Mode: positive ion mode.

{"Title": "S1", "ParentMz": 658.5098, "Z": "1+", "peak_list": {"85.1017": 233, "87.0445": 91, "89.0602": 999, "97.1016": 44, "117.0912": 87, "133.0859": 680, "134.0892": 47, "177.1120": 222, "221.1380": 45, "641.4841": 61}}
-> Level 3: related to the [M+NH4]+ ion of Polidocanol, CCCCCCCCCCCCOCCOCCOCCOCCOCCOCCOCCOCCOCCO, with +C3H6O (+58.0419 Da). 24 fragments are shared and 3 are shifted. So [M+NH4]+ of C33H68O11. Treat the relationship as a lead only. It comes off at 5.5 min.
Assigned peaks: 641.4841: C33H69O11+ loss of NH3; 221.1380: C10H21O5+; 177.1120: C8H17O4+; 117.0912: C6H13O2+; 97.1016: C7H13+; 89.0602: C4H9O2+; 87.0445: C4H7O2+; 85.1017: C6H13+

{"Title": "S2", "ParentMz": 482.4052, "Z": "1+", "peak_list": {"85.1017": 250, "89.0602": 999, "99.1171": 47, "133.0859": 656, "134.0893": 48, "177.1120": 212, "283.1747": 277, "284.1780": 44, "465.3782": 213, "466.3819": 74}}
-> C25H56NO7+; most likely C25H52O7 as [M+NH4]+. No structure assigned. Class: Organooxygen compounds. Estimated probability 0.99. It comes off at 5.6 min.
Structure candidates for C25H52O7 [M+NH4]+, most likely first: CCCCCCCCCCCCCOCCOCCOCCOCCOCCOCCO, p=0.30; CC(C)CCCCCCCCCCOCCOCCOCCOCCOCCOCCO, p=0.09; none of these, p=0.61
Assigned peaks: 465.3782: C25H53O7+ loss of NH3; 283.1747: C12H27O7+; 99.1171: C7H15+; 85.1017: C6H13+

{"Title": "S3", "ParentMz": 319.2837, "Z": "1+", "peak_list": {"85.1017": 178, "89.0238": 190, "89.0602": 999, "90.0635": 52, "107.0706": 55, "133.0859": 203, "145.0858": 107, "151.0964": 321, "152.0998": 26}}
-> [M+H]+ of C18H38O4. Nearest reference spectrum Triethylene Glycol Monododecyl Ether, CCCCCCCCCCCCOCCOCCOCCO; the fit is partial, so an isomer is as likely. Chain, branch and double-bond positions are not determined. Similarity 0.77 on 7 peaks. It comes off at 5.6 min.
Assigned peaks: 151.0964: C6H15O4+; 107.0706: C4H11O3+; 85.1017: C6H13+

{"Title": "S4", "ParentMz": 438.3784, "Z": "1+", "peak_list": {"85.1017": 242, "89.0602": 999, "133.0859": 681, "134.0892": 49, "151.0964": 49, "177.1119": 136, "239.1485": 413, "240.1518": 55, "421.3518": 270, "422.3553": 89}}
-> C23H52NO6+; most likely C23H48O6 as [M+NH4]+. No structure assigned. Class: Organooxygen compounds. Estimated probability 0.99. It comes off at 5.6 min.
Structure candidates for C23H48O6 [M+NH4]+, most likely first: 2-[2-[2-[2-(2-tridecoxyethoxy)ethoxy]ethoxy]ethoxy]ethanol, CCCCCCCCCCCCCOCCOCCOCCOCCOCCO, p=0.30; none of these, p=0.70
Assigned peaks: 421.3518: C23H49O6+ loss of NH3; 239.1485: C10H23O6+; 151.0964: C6H15O4+; 85.1017: C6H13+

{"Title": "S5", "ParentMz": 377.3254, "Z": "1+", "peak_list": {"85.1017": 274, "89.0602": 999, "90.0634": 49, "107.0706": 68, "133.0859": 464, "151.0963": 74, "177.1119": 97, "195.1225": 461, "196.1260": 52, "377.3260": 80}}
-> Ion formula C21H45O5+; adduct and structure open. Class: Organooxygen compounds. Estimated probability 1.00. It comes off at 5.6 min.
Assigned peaks: 377.3260: precursor; 195.1225: C8H19O5+; 151.0963: C6H15O4+; 107.0706: C4H11O3+; 85.1017: C6H13+

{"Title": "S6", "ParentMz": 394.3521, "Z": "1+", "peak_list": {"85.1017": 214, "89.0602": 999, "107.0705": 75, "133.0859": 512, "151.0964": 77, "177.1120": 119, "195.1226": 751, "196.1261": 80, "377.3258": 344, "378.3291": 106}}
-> C21H48NO5+; most likely C21H44O5 as [M+NH4]+. No structure assigned. Class: Organooxygen compounds. Estimated probability 0.97. It comes off at 5.6 min.
Structure candidates for C21H44O5 [M+NH4]+, most likely first: 2-[2-[2-(2-tridecoxyethoxy)ethoxy]ethoxy]ethanol, CCCCCCCCCCCCCOCCOCCOCCOCCO, p=0.30; 2-[2-[2-[2-(11-methyldodecoxy)ethoxy]ethoxy]ethoxy]ethanol, CC(C)CCCCCCCCCCOCCOCCOCCOCCO, p=0.05; none of these, p=0.65
Assigned peaks: 377.3258: C21H45O5+ loss of NH3; 195.1226: C8H19O5+; 151.0964: C6H15O4+; 107.0705: C4H11O3+; 85.1017: C6H13+

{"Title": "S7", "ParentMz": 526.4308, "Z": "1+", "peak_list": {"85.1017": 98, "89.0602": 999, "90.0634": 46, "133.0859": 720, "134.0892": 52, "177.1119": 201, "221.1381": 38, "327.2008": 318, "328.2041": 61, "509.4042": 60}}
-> C27H60NO8+; most likely C27H56O8 as [M+NH4]+. No structure assigned. Class: Organooxygen compounds. Estimated probability 0.98. It comes off at 5.6 min.
Structure candidates for C27H56O8 [M+NH4]+, most likely first: CCCCCCCCCCCCCOCCOCCOCCOCCOCCOCCOCCO, p=0.19; CCCCCCCCCCCC(C)OCCOCCOCCOCCOCCOCCOCCO (in silico), p=0.10; none of these, p=0.71
Assigned peaks: 509.4042: C27H57O8+ loss of NH3; 327.2008: C14H31O8+; 85.1017: C6H13+

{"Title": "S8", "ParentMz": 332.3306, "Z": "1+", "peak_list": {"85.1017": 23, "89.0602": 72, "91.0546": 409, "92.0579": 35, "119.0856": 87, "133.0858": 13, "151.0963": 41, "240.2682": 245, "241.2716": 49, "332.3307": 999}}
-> [M]+ of C23H42N: Benzyl-dimethyl-tetradecylammonium, CCCCCCCCCCCCCC[N+](C)(C)Cc1ccccc1, or an isomer much like it. Estimated probability 0.93. It comes off at 5.6 min.
Structure candidates for C23H42N [M]+, most likely first: Benzyl-dimethyl-tetradecylammonium, CCCCCCCCCCCCCC[N+](C)(C)Cc1ccccc1, p=0.93; none of these, p=0.07
Assigned peaks: 332.3307: precursor; 240.2682: C16H34N+ loss of C7H8; 119.0856: C9H11+; 91.0546: C7H7+; 85.1017: C6H13+

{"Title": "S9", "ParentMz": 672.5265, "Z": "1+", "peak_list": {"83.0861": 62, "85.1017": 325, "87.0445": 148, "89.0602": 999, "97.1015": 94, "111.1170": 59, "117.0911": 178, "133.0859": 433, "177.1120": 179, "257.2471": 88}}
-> C34H74NO11+; most likely C34H70O11 as [M+NH4]+. No structure assigned. Class: Organooxygen compounds. Estimated probability 0.98. It comes off at 5.7 min.
Structure candidates for C34H70O11 [M+NH4]+, most likely first: CCCCCCCCCCCCCCOCCOCCOCCOCCOCCOCCOCCOCCOCCOCCO, p=0.50; none of these, p=0.50
Assigned peaks: 257.2471: C16H33O2+; 177.1120: C8H17O4+; 117.0911: C6H13O2+; 111.1170: C8H15+; 97.1015: C7H13+; 89.0602: C4H9O2+; 87.0445: C4H7O2+; 85.1017: C6H13+; 83.0861: C6H11+

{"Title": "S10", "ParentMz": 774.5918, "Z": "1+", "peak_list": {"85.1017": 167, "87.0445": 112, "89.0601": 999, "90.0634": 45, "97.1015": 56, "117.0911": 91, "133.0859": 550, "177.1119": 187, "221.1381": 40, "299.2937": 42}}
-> C39H84NO13+; most likely C39H80O13 as [M+NH4]+. No structure assigned. Class: Organooxygen compounds. Estimated probability 0.99. It comes off at 5.8 min.
Structure candidates for C39H80O13 [M+NH4]+, most likely first: CCCCCCCCCCCCCCCOCCOCCOCCOCCOCCOCCOCCOCCOCCOCCOCCOCCO, p=0.49; none of these, p=0.51
Assigned peaks: 299.2937: C19H39O2+; 221.1381: C10H21O5+; 177.1119: C8H17O4+; 117.0911: C6H13O2+; 97.1015: C7H13+; 89.0601: C4H9O2+; 87.0445: C4H7O2+; 85.1017: C6H13+

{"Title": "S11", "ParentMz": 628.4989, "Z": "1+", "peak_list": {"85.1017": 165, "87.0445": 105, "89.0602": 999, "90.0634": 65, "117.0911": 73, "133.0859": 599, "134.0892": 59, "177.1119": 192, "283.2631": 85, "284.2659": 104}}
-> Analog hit: Polidocanol | CCCCCCCCCCCCOCCOCCOCCOCCOCCOCCOCCOCCOCCO | [M+NH4]+ | delta +28.0313 | +C2H4. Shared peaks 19, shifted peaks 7. Ion C32H70NO10+, neutral C32H66O10. Reads as C2H4 more (chain two carbons longer, or two methyls). The scaffold is a hypothesis. It comes off at 5.9 min.
Assigned peaks: 177.1119: C8H17O4+; 117.0911: C6H13O2+; 89.0602: C4H9O2+; 87.0445: C4H7O2+; 85.1017: C6H13+

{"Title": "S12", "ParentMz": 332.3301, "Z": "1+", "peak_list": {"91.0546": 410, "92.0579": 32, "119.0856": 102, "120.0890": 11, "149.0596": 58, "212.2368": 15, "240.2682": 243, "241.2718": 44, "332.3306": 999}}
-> Ion formula C23H42N+; adduct and structure open. Class: Benzene and substituted derivatives. Estimated probability 1.00. It comes off at 5.9 min.
Assigned peaks: 332.3306: precursor; 240.2682: C16H34N+ loss of C7H8; 119.0856: C9H11+; 91.0546: C7H7+

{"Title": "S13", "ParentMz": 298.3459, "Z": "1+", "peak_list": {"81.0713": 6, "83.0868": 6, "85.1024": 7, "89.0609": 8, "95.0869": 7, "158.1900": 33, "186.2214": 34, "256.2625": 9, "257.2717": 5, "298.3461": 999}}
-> Ion formula C20H44N+; adduct and structure open. Class: Organonitrogen compounds. Estimated probability 0.97. It comes off at 5.9 min.
Assigned peaks: 298.3461: precursor; 186.2214: C12H28N+; 158.1900: C10H24N+

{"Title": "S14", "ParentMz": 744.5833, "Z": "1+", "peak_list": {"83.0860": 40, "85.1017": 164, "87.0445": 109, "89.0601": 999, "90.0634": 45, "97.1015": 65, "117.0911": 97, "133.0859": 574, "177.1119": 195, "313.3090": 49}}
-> C38H82NO12+; most likely C38H78O12 as [M+NH4]+. No structure assigned. Class: Organooxygen compounds. Estimated probability 0.96. It comes off at 6.0 min.
Structure candidates for C38H78O12 [M+NH4]+, most likely first: CCCCCCCCCCCCCCCCOCCOCCOCCOCCOCCOCCOCCOCCOCCOCCOCCO, p=0.44; none of these, p=0.56
Assigned peaks: 313.3090: C20H41O2+; 177.1119: C8H17O4+; 117.0911: C6H13O2+; 97.1015: C7H13+; 89.0601: C4H9O2+; 87.0445: C4H7O2+; 85.1017: C6H13+; 83.0860: C6H11+

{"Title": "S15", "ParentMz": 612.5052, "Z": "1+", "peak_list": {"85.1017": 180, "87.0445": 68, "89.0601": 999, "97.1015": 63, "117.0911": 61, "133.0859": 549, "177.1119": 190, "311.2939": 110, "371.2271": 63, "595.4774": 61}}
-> C32H70NO9+; most likely C32H66O9 as [M+NH4]+. No structure assigned. Class: Organooxygen compounds. Estimated probability 0.96. It comes off at 6.0 min.
Structure candidates for C32H66O9 [M+NH4]+, most likely first: CCCCCCCCCCCCCCCCOCCOCCOCCOCCOCCOCCOCCOCCO, p=0.53; none of these, p=0.47
Assigned peaks: 595.4774: C32H67O9+ loss of NH3; 371.2271: C16H35O9+; 311.2939: C20H39O2+; 117.0911: C6H13O2+; 97.1015: C7H13+; 87.0445: C4H7O2+; 85.1017: C6H13+

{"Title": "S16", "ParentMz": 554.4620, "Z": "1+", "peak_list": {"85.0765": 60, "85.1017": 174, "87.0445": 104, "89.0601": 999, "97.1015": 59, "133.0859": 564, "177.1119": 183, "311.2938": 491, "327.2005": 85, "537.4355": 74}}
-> C29H64NO8+; most likely C29H60O8 as [M+NH4]+. No structure assigned. Class: Organooxygen compounds. Estimated probability 0.98. It comes off at 6.0 min.
Structure candidates for C29H60O8 [M+NH4]+, most likely first: CCCCCCCCCCCCCCCOCCOCCOCCOCCOCCOCCOCCO, p=0.48; none of these, p=0.52
Assigned peaks: 537.4355: C29H61O8+ loss of NH3; 327.2005: C14H31O8+; 97.1015: C7H13+; 87.0445: C4H7O2+; 85.1017: C6H13+

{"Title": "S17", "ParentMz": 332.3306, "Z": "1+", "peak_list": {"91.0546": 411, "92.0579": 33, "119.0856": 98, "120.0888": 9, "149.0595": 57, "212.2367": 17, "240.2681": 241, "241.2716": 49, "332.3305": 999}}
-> Ion formula C23H42N+; adduct and structure open. Class: Benzene and substituted derivatives. Estimated probability 1.00. It comes off at 6.0 min.
Assigned peaks: 332.3305: precursor; 240.2681: C16H34N+ loss of C7H8; 212.2367: C14H30N+; 119.0856: C9H11+; 91.0546: C7H7+

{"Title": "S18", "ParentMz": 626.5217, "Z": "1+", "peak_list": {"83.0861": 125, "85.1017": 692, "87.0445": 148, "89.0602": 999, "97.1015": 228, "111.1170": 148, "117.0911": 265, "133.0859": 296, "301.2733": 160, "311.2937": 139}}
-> C33H72NO9+; most likely C33H68O9 as [M+NH4]+. No structure assigned. Class: Organooxygen compounds. Estimated probability 0.97. It comes off at 6.0 min.
Assigned peaks: 311.2937: C20H39O2+; 301.2733: C18H37O3+; 117.0911: C6H13O2+; 111.1170: C8H15+; 97.1015: C7H13+; 87.0445: C4H7O2+; 85.1017: C6H13+; 83.0861: C6H11+

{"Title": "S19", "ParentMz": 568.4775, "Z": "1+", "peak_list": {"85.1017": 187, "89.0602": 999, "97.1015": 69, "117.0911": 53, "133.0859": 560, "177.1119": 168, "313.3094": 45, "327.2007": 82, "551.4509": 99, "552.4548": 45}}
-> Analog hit: Polidocanol | CCCCCCCCCCCCOCCOCCOCCOCCOCCOCCOCCOCCOCCO | [M+NH4]+ | delta -31.9898 | -O2. (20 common, 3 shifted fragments) Formula C30H62O8, [M+NH4]+. The formula is firmer than the structure. It comes off at 6.0 min.
Assigned peaks: 551.4509: C30H63O8+ loss of NH3; 327.2007: C14H31O8+; 117.0911: C6H13O2+; 97.1015: C7H13+; 85.1017: C6H13+

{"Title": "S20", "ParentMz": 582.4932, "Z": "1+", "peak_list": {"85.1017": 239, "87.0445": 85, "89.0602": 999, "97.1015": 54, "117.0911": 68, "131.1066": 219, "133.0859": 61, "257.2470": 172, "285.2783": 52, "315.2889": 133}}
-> C31H68NO8+; most likely C31H64O8 as [M+NH4]+. No structure assigned. Class: Organooxygen compounds. Estimated probability 0.95. It comes off at 6.0 min.
Assigned peaks: 315.2889: C19H39O3+; 285.2783: C18H37O2+; 257.2470: C16H33O2+; 131.1066: C7H15O2+; 117.0911: C6H13O2+; 97.1015: C7H13+; 87.0445: C4H7O2+; 85.1017: C6H13+

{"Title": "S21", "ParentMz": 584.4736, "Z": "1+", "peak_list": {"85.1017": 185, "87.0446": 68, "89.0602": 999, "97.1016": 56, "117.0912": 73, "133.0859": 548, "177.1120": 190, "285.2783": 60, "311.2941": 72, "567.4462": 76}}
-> Ion formula C30H66NO9+; adduct and structure open. Estimated probability 1.00. It comes off at 6.1 min.
Assigned peaks: 567.4462: C30H63O9+ loss of NH3; 311.2941: C20H39O2+; 285.2783: C18H37O2+; 177.1120: C8H17O4+; 117.0912: C6H13O2+; 97.1016: C7H13+; 89.0602: C4H9O2+; 87.0446: C4H7O2+; 85.1017: C6H13+

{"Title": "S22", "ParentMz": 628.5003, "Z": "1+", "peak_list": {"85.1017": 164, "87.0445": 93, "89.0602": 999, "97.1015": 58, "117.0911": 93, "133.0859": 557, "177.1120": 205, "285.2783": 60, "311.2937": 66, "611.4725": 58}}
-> Ion formula C32H70NO10+; adduct and structure open. Class: Organooxygen compounds. Estimated probability 0.96. It comes off at 6.1 min.
Assigned peaks: 611.4725: C32H67O10+ loss of NH3; 311.2937: C20H39O2+; 285.2783: C18H37O2+; 177.1120: C8H17O4+; 117.0911: C6H13O2+; 97.1015: C7H13+; 89.0602: C4H9O2+; 87.0445: C4H7O2+; 85.1017: C6H13+

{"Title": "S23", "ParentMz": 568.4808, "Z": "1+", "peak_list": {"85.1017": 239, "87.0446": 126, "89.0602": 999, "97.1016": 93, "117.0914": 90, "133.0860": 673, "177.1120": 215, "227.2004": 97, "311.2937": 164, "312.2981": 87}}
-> C30H66NO8+; most likely C30H62O8 as [M+NH4]+. No structure assigned. Class: Organooxygen compounds. Estimated probability 0.95. It comes off at 6.1 min.
Structure candidates for C30H62O8 [M+NH4]+, most likely first: CCCCCCCCCCCCCCCCOCCOCCOCCOCCOCCOCCOCCO, p=0.56; none of these, p=0.44
Assigned peaks: 311.2937: C20H39O2+; 227.2004: C14H27O2+; 117.0914: C6H13O2+; 97.1016: C7H13+; 87.0446: C4H7O2+; 85.1017: C6H13+

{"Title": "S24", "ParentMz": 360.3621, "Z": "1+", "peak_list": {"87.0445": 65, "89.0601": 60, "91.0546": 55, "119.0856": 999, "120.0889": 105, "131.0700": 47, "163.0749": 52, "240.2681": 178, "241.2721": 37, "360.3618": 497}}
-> Ion formula C25H46N+; adduct and structure open. Class: Benzene and substituted derivatives. Estimated probability 0.99. It comes off at 6.1 min.
Assigned peaks: 360.3618: precursor; 240.2681: C16H34N+; 119.0856: C9H11+; 91.0546: C7H7+

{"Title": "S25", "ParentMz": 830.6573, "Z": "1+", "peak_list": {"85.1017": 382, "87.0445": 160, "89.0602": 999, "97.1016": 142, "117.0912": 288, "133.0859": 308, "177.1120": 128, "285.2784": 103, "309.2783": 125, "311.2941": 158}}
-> C43H92NO13+; most likely C43H88O13 as [M+NH4]+. No structure assigned. Class: Organooxygen compounds. Estimated probability 0.93. It comes off at 6.2 min.
Assigned peaks: 311.2941: C20H39O2+; 309.2783: C20H37O2+; 285.2784: C18H37O2+; 177.1120: C8H17O4+; 117.0912: C6H13O2+; 97.1016: C7H13+; 89.0602: C4H9O2+; 87.0445: C4H7O2+; 85.1017: C6H13+

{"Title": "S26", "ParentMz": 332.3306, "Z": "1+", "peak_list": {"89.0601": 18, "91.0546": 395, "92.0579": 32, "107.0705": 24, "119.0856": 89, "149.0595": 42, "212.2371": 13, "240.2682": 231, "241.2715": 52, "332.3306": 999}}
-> Ion formula C23H42N+; adduct and structure open. Class: Benzene and substituted derivatives. Estimated probability 1.00. It comes off at 6.2 min.
Assigned peaks: 332.3306: precursor; 240.2682: C16H34N+ loss of C7H8; 119.0856: C9H11+; 91.0546: C7H7+

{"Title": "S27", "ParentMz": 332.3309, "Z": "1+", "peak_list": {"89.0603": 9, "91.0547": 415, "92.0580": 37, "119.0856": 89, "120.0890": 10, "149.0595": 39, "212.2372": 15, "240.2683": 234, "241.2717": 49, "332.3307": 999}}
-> Ion formula C23H42N+; adduct and structure open. Class: Benzene and substituted derivatives. Estimated probability 1.00. It comes off at 6.3 min.
Assigned peaks: 332.3307: precursor; 240.2683: C16H34N+ loss of C7H8; 119.0856: C9H11+; 91.0547: C7H7+

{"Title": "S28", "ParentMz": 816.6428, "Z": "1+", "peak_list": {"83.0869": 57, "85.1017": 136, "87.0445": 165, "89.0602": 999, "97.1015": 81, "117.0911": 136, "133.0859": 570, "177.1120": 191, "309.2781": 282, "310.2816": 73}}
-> C42H90NO13+; most likely C42H86O13 as [M+NH4]+. No structure assigned. Class: Organooxygen compounds. Estimated probability 0.95. It comes off at 6.3 min.
Structure candidates for C42H86O13 [M+NH4]+, most likely first: CCCCCCCCCCCCCCCCCCOCCOCCOCCOCCOCCOCCOCCOCCOCCOCCOCCOCCO, p=0.30; none of these, p=0.70
Assigned peaks: 309.2781: C20H37O2+; 177.1120: C8H17O4+; 117.0911: C6H13O2+; 97.1015: C7H13+; 89.0602: C4H9O2+; 87.0445: C4H7O2+; 85.1017: C6H13+

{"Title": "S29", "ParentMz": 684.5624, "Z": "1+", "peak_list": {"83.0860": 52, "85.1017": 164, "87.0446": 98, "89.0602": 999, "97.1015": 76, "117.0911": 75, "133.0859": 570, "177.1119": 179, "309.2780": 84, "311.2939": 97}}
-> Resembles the [M+NH4]+ spectrum of Polidocanol (CCCCCCCCCCCCOCCOCCOCCOCCOCCOCCOCCOCCOCCO, m/z 600.4681); the precursor differs by +C6H12. 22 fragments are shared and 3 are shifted. That gives C36H74O10 ([M+NH4]+). The scaffold is a hypothesis. It comes off at 6.3 min.
Assigned peaks: 117.0911: C6H13O2+; 97.1015: C7H13+; 87.0446: C4H7O2+; 85.1017: C6H13+; 83.0860: C6H11+

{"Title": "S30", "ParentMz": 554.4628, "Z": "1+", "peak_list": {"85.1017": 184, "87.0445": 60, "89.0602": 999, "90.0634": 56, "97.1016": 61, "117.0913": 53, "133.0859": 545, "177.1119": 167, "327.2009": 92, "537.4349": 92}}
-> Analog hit: Polidocanol | CCCCCCCCCCCCOCCOCCOCCOCCOCCOCCOCCOCCOCCO | [M+NH4]+ | delta -46.0055 | -CH2O2. (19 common, 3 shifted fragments) That gives C29H60O8 ([M+NH4]+). The scaffold is a hypothesis. It comes off at 6.3 min.
Assigned peaks: 537.4349: C29H61O8+ loss of NH3; 327.2009: C14H31O8+; 117.0913: C6H13O2+; 97.1016: C7H13+; 87.0445: C4H7O2+; 85.1017: C6H13+

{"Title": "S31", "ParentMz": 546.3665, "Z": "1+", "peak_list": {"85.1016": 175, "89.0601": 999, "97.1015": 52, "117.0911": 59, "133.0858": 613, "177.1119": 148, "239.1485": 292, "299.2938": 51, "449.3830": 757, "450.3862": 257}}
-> C25H56NO9S+; most likely C25H52O9S as [M+NH4]+. No structure assigned. Estimated probability 0.93. It comes off at 6.3 min.
Structure candidates for C25H52O9S [M+NH4]+, most likely first: CCCCCCCCCCCCCCCOCCOCCOCCOCCOCCOS(=O)(=O)O, p=0.47; none of these, p=0.53
Assigned peaks: 449.3830: C25H53O6+ loss of H3NO3S; 299.2938: C19H39O2+; 239.1485: C10H23O6+; 177.1119: C8H17O4+; 117.0911: C6H13O2+; 97.1015: C7H13+; 89.0601: C4H9O2+; 85.1016: C6H13+

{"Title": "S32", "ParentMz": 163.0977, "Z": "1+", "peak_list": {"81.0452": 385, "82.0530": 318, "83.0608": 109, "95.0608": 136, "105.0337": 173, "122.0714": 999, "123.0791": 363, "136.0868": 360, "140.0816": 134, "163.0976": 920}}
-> Ion formula C8H11N4+; adduct and structure open. Estimated probability 1.00. It comes off at 6.4 min.
Assigned peaks: 163.0976: precursor; 136.0868: C7H10N3+ loss of HCN; 123.0791: C6H9N3+•; 122.0714: C6H8N3+ loss of C2H3N; 95.0608: C5H7N2+ loss of C3H4N2; 83.0608: C4H7N2+ loss of C4H4N2; 81.0452: C4H5N2+ loss of C4H6N2

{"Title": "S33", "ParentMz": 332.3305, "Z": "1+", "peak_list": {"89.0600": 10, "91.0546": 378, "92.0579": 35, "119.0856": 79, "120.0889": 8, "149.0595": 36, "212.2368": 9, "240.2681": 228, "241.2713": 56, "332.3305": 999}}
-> Ion formula C23H42N+; adduct and structure open. Class: Benzene and substituted derivatives. Estimated probability 1.00. It comes off at 6.4 min.
Assigned peaks: 332.3305: precursor; 240.2681: C16H34N+ loss of C7H8; 119.0856: C9H11+; 91.0546: C7H7+

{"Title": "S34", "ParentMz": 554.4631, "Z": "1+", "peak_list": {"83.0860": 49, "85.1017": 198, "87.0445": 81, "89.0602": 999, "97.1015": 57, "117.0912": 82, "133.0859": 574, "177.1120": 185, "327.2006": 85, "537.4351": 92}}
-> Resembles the [M+NH4]+ spectrum of Polidocanol (CCCCCCCCCCCCOCCOCCOCCOCCOCCOCCOCCOCCOCCO, m/z 600.4681); the precursor differs by -CH2O2. 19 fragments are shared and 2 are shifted. Formula C29H60O8, [M+NH4]+. The link is tentative. It comes off at 6.4 min.
Assigned peaks: 537.4351: C29H61O8+ loss of NH3; 327.2006: C14H31O8+; 117.0912: C6H13O2+; 97.1015: C7H13+; 87.0445: C4H7O2+; 85.1017: C6H13+; 83.0860: C6H11+

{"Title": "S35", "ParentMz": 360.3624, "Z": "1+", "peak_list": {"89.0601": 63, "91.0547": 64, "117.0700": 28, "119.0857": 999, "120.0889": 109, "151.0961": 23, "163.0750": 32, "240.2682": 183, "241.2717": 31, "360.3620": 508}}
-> Ion formula C25H46N+; adduct and structure open. Class: Benzene and substituted derivatives. Estimated probability 0.99. It comes off at 6.4 min.
Assigned peaks: 360.3620: precursor; 240.2682: C16H34N+; 119.0857: C9H11+; 91.0547: C7H7+

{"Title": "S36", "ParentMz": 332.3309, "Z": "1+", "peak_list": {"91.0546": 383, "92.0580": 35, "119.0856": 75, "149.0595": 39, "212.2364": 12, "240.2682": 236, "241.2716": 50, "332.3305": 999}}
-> Ion formula C23H42N+; adduct and structure open. Class: Benzene and substituted derivatives. Estimated probability 1.00. It comes off at 6.5 min.
Assigned peaks: 332.3305: precursor; 240.2682: C16H34N+ loss of C7H8; 119.0856: C9H11+; 91.0546: C7H7+

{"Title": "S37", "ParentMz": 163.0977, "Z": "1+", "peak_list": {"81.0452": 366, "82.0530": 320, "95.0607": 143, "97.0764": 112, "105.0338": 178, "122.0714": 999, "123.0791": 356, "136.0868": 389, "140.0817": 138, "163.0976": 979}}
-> Ion formula C8H11N4+; adduct and structure open. Estimated probability 1.00. It comes off at 6.5 min.
Assigned peaks: 163.0976: precursor; 136.0868: C7H10N3+ loss of HCN; 123.0791: C6H9N3+•; 122.0714: C6H8N3+ loss of C2H3N; 97.0764: C5H9N2+ loss of C3H2N2; 95.0607: C5H7N2+ loss of C3H4N2; 81.0452: C4H5N2+ loss of C4H6N2

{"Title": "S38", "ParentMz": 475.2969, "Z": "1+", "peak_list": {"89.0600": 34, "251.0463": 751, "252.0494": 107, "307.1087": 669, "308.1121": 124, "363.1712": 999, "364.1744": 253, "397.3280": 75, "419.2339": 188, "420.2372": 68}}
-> C28H44O4P+; most likely C28H43O4P as [M+H]+. No structure assigned. Class: Organic phosphoric acids and derivatives. Estimated probability 0.90. It comes off at 6.5 min.
Structure candidates for C28H43O4P [M+H]+, most likely first: bis(2,4-ditert-butylphenyl) hydrogen phosphate, CC(C)(C)c1ccc(OP(=O)(O)Oc2ccc(C(C)(C)C)cc2C(C)(C)C)c(C(C)(C)C)c1, p=0.30; bis(2,6-ditert-butylphenyl) hydrogen phosphate, CC(C)(C)c1cccc(C(C)(C)C)c1OP(=O)(O)Oc1c(C(C)(C)C)cccc1C(C)(C)C, p=0.07; CC(C)(C)CC(C)(C)c1ccc(OP(=O)(O)Oc2ccc(C(C)(C)CC(C)(C)C)cc2)cc1, p=0.04; bis(3,5-ditert-butylphenyl) hydrogen phosphate, CC(C)(C)c1cc(OP(=O)(O)Oc2cc(C(C)(C)C)cc(C(C)(C)C)c2)cc(C(C)(C)C)c1, p=0.03; none of these, p=0.56
Assigned peaks: 419.2339: C24H36O4P+ loss of C4H8; 363.1712: C20H28O4P+; 307.1087: C16H20O4P+; 251.0463: C12H12O4P+

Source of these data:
Source given for the study: environmental samples
Acquired on: Q Exactive
Material: surface swab
Extract: 50% ethanol swab
Setting: roommates apartment
Dataset: MS Human Habitat Group 4
MassIVE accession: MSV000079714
